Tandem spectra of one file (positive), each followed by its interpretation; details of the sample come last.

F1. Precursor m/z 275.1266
187.076[1.00] C12H11O2+ loss of C4H8O2
59.050[0.59] C3H7O+
169.101[0.49] C13H13+
197.096[0.41] C14H13O+ loss of C2H6O3
229.123[0.39] C15H17O2+ loss of CH2O2
129.070[0.24] C10H9+
174.068[0.19] C11H10O2+•
172.053[0.19] C11H8O2+•
214.100[0.16]
157.065[0.16] C11H9O+
154.078[0.15] C12H10+•
144.057[0.14] C10H8O+•
141.070[0.14] C11H9+
179.085[0.13] C14H11+ loss of C2H8O4
Best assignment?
Ion formula C16H19O4+; adduct and structure open. Observed at 468 s.

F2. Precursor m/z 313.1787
173.097[1.00] C12H13O+
201.092[0.59] C13H13O2+
133.101[0.41] C10H13+
247.112[0.36] C18H15O+ loss of C2H10O2
209.097[0.35] C15H13O+
211.112[0.33] C15H15O+
267.176[0.32]
107.085[0.31] C8H11+
69.071[0.30] C5H9+
57.034[0.28] C3H5O+
159.080[0.27] C11H11O+
91.054[0.25] C7H7+
105.070[0.25] C8H9+
93.071[0.25]
Annotation?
Ion formula C20H25O3+; adduct and structure open. Observed at 468 s.

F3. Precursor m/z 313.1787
173.096[1.00] C12H13O+
105.070[0.31] C8H9+
201.091[0.29] C13H13O2+
133.102[0.23] C10H13+
169.101[0.20] C13H13+
211.111[0.18] C15H15O+
157.101[0.18] C12H13+
209.096[0.18] C15H13O+
247.112[0.14] C18H15O+ loss of C2H10O2
55.054[0.14] C4H7+
224.120[0.14] C16H16O+•
262.135[0.14] C19H18O+•
91.054[0.14] C7H7+
107.085[0.13] C8H11+
Annotation?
Ion formula C20H25O3+; adduct and structure open. Observed at 474 s.

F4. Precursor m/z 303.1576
171.080[1.00] C12H11O+
257.153[0.33] C17H21O2+ loss of CH2O2
163.075[0.29] C10H11O2+
187.075[0.25] C12H11O2+
143.085[0.19] C11H11+
131.049[0.17] C9H7O+
203.107[0.16] C13H15O2+
137.059[0.16] C8H9O2+
179.070[0.09] C10H11O3+
95.085[0.08] C7H11+
228.114[0.08]
189.091[0.08] C12H13O2+
151.074[0.07] C9H11O2+
175.074[0.07] C11H11O2+
Annotation?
Ion formula C18H23O4+; adduct and structure open. Observed at 478 s.

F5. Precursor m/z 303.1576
171.080[1.00] C12H11O+
257.154[0.43] C17H21O2+ loss of CH2O2
143.085[0.33] C11H11+
163.075[0.25] C10H11O2+
187.075[0.22] C12H11O2+
203.107[0.21] C13H15O2+
131.049[0.17] C9H7O+
137.060[0.13] C8H9O2+
189.090[0.12] C12H13O2+
228.114[0.11] C15H16O2+•
175.074[0.10] C11H11O2+
201.090[0.09] C13H13O2+
69.070[0.08] C5H9+
217.122[0.07] C14H17O2+ loss of C4H6O2
What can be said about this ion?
Ion formula C18H23O4+; adduct and structure open. Observed at 467 s.

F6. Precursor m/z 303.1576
171.081[1.00] C12H11O+
257.154[0.32] C17H21O2+ loss of CH2O2
163.075[0.32] C10H11O2+
187.075[0.24] C12H11O2+
143.085[0.17] C11H11+
131.049[0.17] C9H7O+
137.060[0.15] C8H9O2+
203.107[0.11] C13H15O2+
179.071[0.11] C10H11O3+
95.086[0.11] C7H11+
69.070[0.10] C5H9+
189.091[0.08] C12H13O2+
161.060[0.08] C10H9O2+
228.114[0.08]
What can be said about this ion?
Ion formula C18H23O4+; adduct and structure open. Observed at 477 s.

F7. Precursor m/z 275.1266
187.076[1.00] C12H11O2+ loss of C4H8O2
169.101[0.45] C13H13+
229.123[0.45] C15H17O2+ loss of CH2O2
197.096[0.37] C14H13O+ loss of C2H6O3
59.050[0.34] C3H7O+
174.068[0.25] C11H10O2+•
129.070[0.24] C10H9+
157.065[0.16] C11H9O+
214.099[0.16] C14H14O2+•
137.060[0.16] C8H9O2+
154.078[0.15] C12H10+•
144.057[0.13] C10H8O+•
172.052[0.13] C11H8O2+•
128.062[0.13] C10H8+•
What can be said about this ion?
Ion formula C16H19O4+; adduct and structure open. Observed at 476 s.

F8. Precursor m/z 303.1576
171.081[1.00] C12H11O+
257.154[0.33] C17H21O2+ loss of CH2O2
163.075[0.33] C10H11O2+
143.085[0.21] C11H11+
187.076[0.21] C12H11O2+
137.060[0.19] C8H9O2+
203.108[0.16]
179.070[0.11] C10H11O3+
173.060[0.10] C11H9O2+
131.049[0.09] C9H7O+
175.075[0.08] C11H11O2+
95.085[0.08] C7H11+
201.091[0.08] C13H13O2+
225.127[0.07] C16H17O+ loss of C2H6O3
What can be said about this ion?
Ion formula C18H23O4+; adduct and structure open. Observed at 469 s.

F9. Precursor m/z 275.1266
187.075[1.00] C12H11O2+ loss of C4H8O2
169.101[0.51] C13H13+
59.050[0.43] C3H7O+
229.122[0.38] C15H17O2+ loss of CH2O2
197.096[0.34] C14H13O+ loss of C2H6O3
174.067[0.30] C11H10O2+•
157.065[0.26] C11H9O+
129.070[0.24] C10H9+
143.085[0.20] C11H11+
171.080[0.19] C12H11O+
172.052[0.18] C11H8O2+•
175.075[0.14] C11H11O2+
128.062[0.13] C10H8+•
154.078[0.13] C12H10+•
Annotation?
Ion formula C16H19O4+; adduct and structure open. Observed at 477 s.

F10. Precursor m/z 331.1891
107.085[1.00] C8H11+
105.070[0.89] C8H9+
109.028[0.83] C6H5O2+
93.071[0.77] C7H9+
173.096[0.77] C12H13O+
133.101[0.64] C10H13+
135.081[0.60] C9H11O+
119.085[0.59] C9H11+
57.034[0.53] C3H5O+
229.158[0.52] C16H21O+
91.055[0.48] C7H7+
159.116[0.46] C12H15+
159.080[0.46] C11H11O+
95.086[0.46] C7H11+
What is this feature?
Likely formula C20H26O4 ([M+H]+, ion C20H27O4+). Observed at 475 s.

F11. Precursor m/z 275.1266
187.076[1.00] C12H11O2+ loss of C4H8O2
169.101[0.54] C13H13+
229.123[0.46] C15H17O2+ loss of CH2O2
59.049[0.43] C3H7O+
197.096[0.40] C14H13O+ loss of C2H6O3
129.070[0.31] C10H9+
157.065[0.24] C11H9O+
154.078[0.20] C12H10+•
174.068[0.18] C11H10O2+•
214.099[0.16] C14H14O2+•
172.052[0.14] C11H8O2+•
199.075[0.13] C13H11O2+ loss of C3H8O2
175.076[0.12] C11H11O2+
185.060[0.12] C12H9O2+ loss of C4H10O2
Best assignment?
Ion formula C16H19O4+; adduct and structure open. Observed at 474 s.

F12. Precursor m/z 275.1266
187.076[1.00] C12H11O2+ loss of C4H8O2
169.102[0.51] C13H13+
229.123[0.40] C15H17O2+ loss of CH2O2
197.097[0.37] C14H13O+ loss of C2H6O3
59.050[0.32] C3H7O+
129.070[0.25] C10H9+
157.065[0.20] C11H9O+
174.068[0.20] C11H10O2+•
154.078[0.19] C12H10+•
214.100[0.16] C14H14O2+•
137.059[0.15] C8H9O2+
172.052[0.15] C11H8O2+•
141.070[0.15] C11H9+
144.057[0.13] C10H8O+•
Annotation?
Ion formula C16H19O4+; adduct and structure open. Observed at 473 s.

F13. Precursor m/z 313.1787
173.097[1.00] C12H13O+
201.092[0.30] C13H13O2+
133.102[0.25] C10H13+
105.071[0.24] C8H9+
225.127[0.21] C16H17O+ loss of C4H8O2
91.055[0.21] C7H7+
237.128[0.19] C17H17O+ loss of C3H8O2
210.104[0.17] C15H14O+•
169.101[0.16] C13H13+
262.136[0.16] C19H18O+•
224.120[0.16] C16H16O+•
197.133[0.16] C15H17+
107.086[0.15] C8H11+
247.113[0.15]
Best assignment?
Ion formula C20H25O3+; adduct and structure open. Observed at 473 s.

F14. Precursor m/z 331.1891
107.086[1.00] C8H11+
57.034[0.78] C3H5O+
93.070[0.77] C7H9+
119.086[0.66] C9H11+
131.085[0.54] C10H11+
135.081[0.44] C9H11O+
105.070[0.43] C8H9+
143.085[0.43] C11H11+
93.034[0.40] C6H5O+
173.097[0.40] C12H13O+
109.028[0.39] C6H5O2+
123.043[0.39] C7H7O2+
161.096[0.38] C11H13O+
197.133[0.38] C15H17+
Identity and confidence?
Likely formula C20H26O4 ([M+H]+, ion C20H27O4+). Observed at 468 s.

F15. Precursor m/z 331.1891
95.086[1.00] C7H11+
93.070[0.99] C7H9+
107.086[0.93] C8H11+
91.054[0.90] C7H7+
105.070[0.70] C8H9+
173.095[0.69] C12H13O+
69.070[0.61] C5H9+
197.133[0.59] C15H17+
157.102[0.52] C12H13+
57.034[0.51] C3H5O+
109.028[0.47] C6H5O2+
145.101[0.47] C11H13+
159.079[0.47]
143.084[0.45]
What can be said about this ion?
Likely formula C20H26O4 ([M+H]+, ion C20H27O4+). Observed at 477 s.

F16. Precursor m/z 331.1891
107.086[1.00] C8H11+
109.028[0.59] C6H5O2+
93.070[0.57] C7H9+
91.054[0.53] C7H7+
57.034[0.51] C3H5O+
105.071[0.50] C8H9+
119.085[0.49] C9H11+
133.101[0.46] C10H13+
173.096[0.44] C12H13O+
135.080[0.43] C9H11O+
197.133[0.42] C15H17+
67.055[0.42] C5H7+
69.071[0.41] C5H9+
93.033[0.36] C6H5O+
Which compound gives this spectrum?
Likely formula C20H26O4 ([M+H]+, ion C20H27O4+). Observed at 474 s.

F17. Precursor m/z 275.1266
187.076[1.00] C12H11O2+ loss of C4H8O2
169.101[0.53] C13H13+
229.123[0.47] C15H17O2+ loss of CH2O2
197.096[0.42] C14H13O+ loss of C2H6O3
59.049[0.39] C3H7O+
129.070[0.24] C10H9+
157.065[0.23] C11H9O+
174.068[0.22] C11H10O2+•
214.099[0.21] C14H14O2+•
141.070[0.16] C11H9+
154.078[0.16] C12H10+•
144.057[0.15] C10H8O+•
182.073[0.13] C13H10O+•
137.060[0.12] C8H9O2+
Best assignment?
Ion formula C16H19O4+; adduct and structure open. Observed at 471 s.

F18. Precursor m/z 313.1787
173.097[1.00] C12H13O+
201.091[0.52] C13H13O2+
105.071[0.33] C8H9+
133.101[0.32] C10H13+
247.113[0.24] C18H15O+ loss of C2H10O2
225.128[0.24] C16H17O+ loss of C4H8O2
107.086[0.23] C8H11+
211.113[0.20] C15H15O+
183.117[0.20] C14H15+
169.102[0.17] C13H13+
69.070[0.16] C5H9+
121.101[0.16]
167.086[0.16] C13H11+
209.097[0.16] C15H13O+
Annotation?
Ion formula C20H25O3+; adduct and structure open. Observed at 471 s.

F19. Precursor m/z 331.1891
95.085[1.00] C7H11+
107.085[0.74] C8H11+
67.054[0.69] C5H7+
93.070[0.63] C7H9+
105.070[0.58] C8H9+
69.070[0.55] C5H9+
69.034[0.50] C4H5O+
55.055[0.42] C4H7+
95.049[0.40] C6H7O+
91.054[0.36] C7H7+
161.095[0.36] C11H13O+
159.080[0.35] C11H11O+
187.075[0.35] C12H11O2+
225.127[0.34]
Best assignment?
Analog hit: 9-hydroxy-1,4a-dimethyl-7-propan-2-yl-2,3,4,9,10,10a-hexahydrophenanthrene-1-carboxylic acid | CC(C)c1ccc2c(c1)C(O)CC1C(C)(C(=O)O)CCCC21C | [M+H]+ | delta +13.9793 | +O -H2. (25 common, 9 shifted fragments) Ion C20H27O4+, neutral C20H26O4. The formula is firmer than the structure. Observed at 478 s.

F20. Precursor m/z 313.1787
173.096[1.00] C12H13O+
105.070[0.30] C8H9+
201.091[0.29] C13H13O2+
133.101[0.25] C10H13+
247.111[0.24] C18H15O+ loss of C2H10O2
183.118[0.23] C14H15+
169.101[0.23] C13H13+
262.135[0.22] C19H18O+•
95.086[0.22] C7H11+
159.081[0.21] C11H11O+
225.127[0.20] C16H17O+ loss of C4H8O2
197.132[0.20] C15H17+
211.112[0.19] C15H15O+
107.085[0.19] C8H11+
What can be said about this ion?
Ion formula C20H25O3+; adduct and structure open. Observed at 476 s.

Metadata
Source: Sandwithia guyanensis
Acquired on: 6520 Quadrupole Time-of-Flight LC/MS
Preparation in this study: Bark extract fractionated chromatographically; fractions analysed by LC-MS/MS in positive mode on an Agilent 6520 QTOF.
Material: bark
Fraction: F6
Data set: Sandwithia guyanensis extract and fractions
Tags: Sandwithia, Euphorbiaceae
Accession: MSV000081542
